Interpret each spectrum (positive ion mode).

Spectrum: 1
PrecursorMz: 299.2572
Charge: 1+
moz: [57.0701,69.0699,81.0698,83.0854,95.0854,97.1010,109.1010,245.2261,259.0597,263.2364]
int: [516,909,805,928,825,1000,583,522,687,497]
annotation: ["C4H9+","C5H9+","C6H9+","C6H11+","C7H11+","C7H13+","C8H13+","C18H29+",null,"C18H31O+"]
ID: Composition C18H35O3+; not identified further. (p = 1.00). Eluted at 407 s.

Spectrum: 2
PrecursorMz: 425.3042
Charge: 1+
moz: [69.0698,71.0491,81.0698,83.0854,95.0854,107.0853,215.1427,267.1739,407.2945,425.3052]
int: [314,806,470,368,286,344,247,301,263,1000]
annotation: ["C5H9+","C4H7O+","C6H9+","C6H11+","C7H11+","C8H11+","C15H19O+","C19H23O+","C28H39O2+","precursor"]
ID: Ion formula probably C28H41O3+. (p = 0.83). Eluted at 407 s.

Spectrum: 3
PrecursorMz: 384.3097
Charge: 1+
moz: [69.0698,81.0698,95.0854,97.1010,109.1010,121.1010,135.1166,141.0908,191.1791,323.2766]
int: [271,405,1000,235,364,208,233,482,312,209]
annotation: ["C5H9+","C6H9+","C7H11+","C7H13+","C8H13+","C9H13+","C10H15+","C8H13O2+","C14H23+",null]
ID: C22H42NO4+; most likely C22H38O4 as [M+NH4]+. No structure assigned. (p = 0.95). Eluted at 409 s.

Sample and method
Organism or sample type: Alternaria
Instrument: Q Exactive
Study design: Nearly 200 Alternaria isolates from a citizen-science soil collection were cultured in duplicate on Cheerios solid medium and extracted with ethyl acetate. LC-MS/MS profiling was used to assess chemical feature and scaffold diversity across ITS-based clades.
Time: 3 weeks
Material: fungal culture extract
Method: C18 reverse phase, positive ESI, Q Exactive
Extract: ethyl acetate
Title: Chemical and Genetic Fungal Diversity
